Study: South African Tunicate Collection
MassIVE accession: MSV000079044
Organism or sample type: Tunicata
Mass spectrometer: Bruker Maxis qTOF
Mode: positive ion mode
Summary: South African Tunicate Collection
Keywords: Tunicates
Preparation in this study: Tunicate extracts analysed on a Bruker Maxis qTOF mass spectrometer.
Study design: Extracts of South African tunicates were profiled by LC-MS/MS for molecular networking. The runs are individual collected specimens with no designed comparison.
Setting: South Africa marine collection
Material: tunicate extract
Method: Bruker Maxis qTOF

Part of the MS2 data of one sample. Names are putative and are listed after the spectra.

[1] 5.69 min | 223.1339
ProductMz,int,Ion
91.0508,0.047,
105.0682,0.023,
107.0853,0.052,C8H11+
108.0799,0.018,
109.1038,0.017,
117.0775,0.014,
121.0661,0.033,C8H9O+
123.0829,0.026,
125.0596,0.023,C7H9O2+
131.0836,0.015,
135.0800,0.027,C9H11O+
135.1176,0.028,C10H15+
137.0599,0.015,C8H9O2+
143.0869,0.015,C11H11+
144.0971,0.023,
147.0763,0.031,
149.0241,0.036,
149.0604,0.077,C9H9O2+
150.0298,0.013,
151.0756,0.017,C9H11O2+
159.1200,0.033,
163.1091,0.022,
167.1253,0.018,
168.1340,0.017,
173.1145,0.018,
175.0678,0.015,
177.0608,0.019,
177.1288,0.177,C12H17O+
178.1263,0.015,
182.1606,0.017,
198.0868,0.022,
203.1777,0.026,
205.1233,0.127,C13H17O2+
221.1577,0.014,
221.1917,0.073,
223.1345,1.000,precursor
[2] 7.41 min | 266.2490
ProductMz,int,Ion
98.0989,0.021,
98.9853,0.045,
107.0864,0.036,C8H11+
108.0802,0.044,C7H10N+
109.0868,0.038,
111.0787,0.017,
122.0973,0.081,C8H12N+
123.0959,0.016,
124.0754,0.037,C7H10NO+
125.0820,0.021,
126.0911,0.144,C7H12NO+
127.0957,0.017,
135.1111,0.023,
136.1134,0.018,C9H14N+
138.0901,0.028,
140.0496,0.017,
149.1330,0.019,C11H17+
165.0901,0.016,
167.1664,0.022,
193.1246,0.036,
193.1503,0.019,
194.1403,0.016,
209.1921,0.052,C14H25O+
210.0750,0.016,
211.1388,0.029,
223.1293,0.016,
224.2491,0.017,
227.1413,0.017,
234.2224,0.050,C16H28N+
235.1323,0.024,
238.2176,0.024,C15H28NO+
248.2375,0.054,C17H30N+
249.2238,0.021,C17H29O+
264.2037,0.017,
264.2317,0.021,
266.2496,1.000,precursor
[3] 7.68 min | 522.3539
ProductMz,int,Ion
104.1060,0.058,C5H14NO+
125.0010,0.074,C2H6O4P+
184.0743,1.000,C5H15NO4P+
202.9246,0.091,
235.1674,0.058,
235.2006,0.066,
277.1527,0.082,
302.1573,0.059,
365.1351,0.074,
382.1764,0.086,
437.1845,0.085,
520.3403,0.071,
522.3517,0.482,precursor
[4] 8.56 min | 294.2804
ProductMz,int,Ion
93.0689,0.006,C7H9+
105.0714,0.006,C8H9+
107.0846,0.013,C8H11+
108.0812,0.024,C7H10N+
109.0665,0.006,
109.0880,0.010,
110.0950,0.009,
111.0684,0.008,
112.0745,0.006,
122.0962,0.060,C8H12N+
124.0754,0.031,C7H10NO+
125.0830,0.021,
126.0922,0.112,C7H12NO+
127.0949,0.008,
133.1000,0.005,
135.1033,0.011,
136.1118,0.012,C9H14N+
138.0901,0.005,
140.1098,0.006,
145.9161,0.005,
205.2024,0.009,
236.2334,0.005,
252.2695,0.007,C17H34N+
259.1172,0.006,
262.2536,0.016,C18H32N+
263.2537,0.005,
276.2692,0.037,C19H34N+
277.2737,0.011,
294.2800,1.000,precursor
[5] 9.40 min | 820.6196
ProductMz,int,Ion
127.1682,0.071,
168.0818,0.052,C12H10N+
184.0739,1.000,C5H15NO4P+
185.0762,0.117,
325.2744,0.052,C20H37O3+
504.3260,0.129,C29H47NO4P+
505.3299,0.058,
507.3014,0.052,
533.3181,0.077,
633.5785,0.089,
634.5443,0.051,
639.5727,0.055,C43H75O3+
801.5878,0.053,
802.5604,0.073,
816.5503,0.059,
816.6208,0.057,
818.4489,0.053,
818.4953,0.090,
818.6008,0.107,
820.6171,0.218,precursor
[6] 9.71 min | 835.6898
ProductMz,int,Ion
110.0635,0.044,
146.9823,0.033,
184.0737,1.000,C5H15NO4P+
185.0764,0.103,
193.0776,0.041,
193.1584,0.051,C13H21O+
235.1719,0.041,
271.2184,0.033,
300.2940,0.030,
334.1039,0.042,
353.2468,0.035,
413.2707,0.039,
445.0773,0.032,
479.3040,0.053,
578.9261,0.042,
642.5978,0.053,C39H81NO3P+
652.5392,0.057,
831.5703,0.035,
832.4799,0.030,
832.5328,0.033,
832.5755,0.031,
833.5167,0.061,
833.6719,0.060,
835.6851,0.143,precursor
[7] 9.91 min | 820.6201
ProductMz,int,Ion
123.1258,0.033,
125.0022,0.076,
166.0705,0.034,
168.0743,0.033,
179.9500,0.031,
183.0741,0.031,
184.0253,0.030,
184.0744,1.000,C5H15NO4P+
185.0766,0.079,
421.3040,0.033,
431.3038,0.031,
639.5734,0.047,C43H75O3+
801.5974,0.041,
817.5132,0.031,
818.6045,0.047,
820.6226,0.183,precursor
[8] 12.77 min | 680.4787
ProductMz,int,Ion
439.2008,0.454,C26H32O4P+
495.2668,1.000,C30H40O4P+
496.2674,0.284,
551.3304,0.444,C34H48O4P+
552.3299,0.227,
607.3862,0.112,
663.4532,0.885,C42H64O4P+
663.5347,0.129,
664.4542,0.387,
665.4525,0.100,
666.4849,0.096,
674.0350,0.115,
677.4211,0.086,
677.4594,0.108,
678.4845,0.074,

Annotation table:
1 (223.1339): Ion formula C13H19O3+; adduct and structure open. (p = 0.92)
2 (266.2490): Best ion formula, uncertain: C17H32NO+.
3 (522.3539): Fragments are those of a lysophosphatidylcholine. Mass fits LPC 18:1, C26H52NO7P, as [M+H]+. The chain is known only by its carbons and double bonds.
4 (294.2804): Best ion formula, uncertain: C19H36NO+.
5 (820.6196): [M+H]+ of PC O-40:6, C48H86NO7P (rule-based lipid annotation). Sum composition; the individual chains are not resolved.
6 (835.6898): Ion formula C46H96N2O8P+; adduct and structure open. (p = 0.98)
7 (820.6201): Level 3: PC O-40:6 | C48H86NO7P | [M+H]+. Only the total of carbons and double bonds is known.
8 (680.4787): Ion formula C42H67NO4P+; adduct and structure open. Likely class: Organic phosphoric acids and derivatives. (p = 0.94)
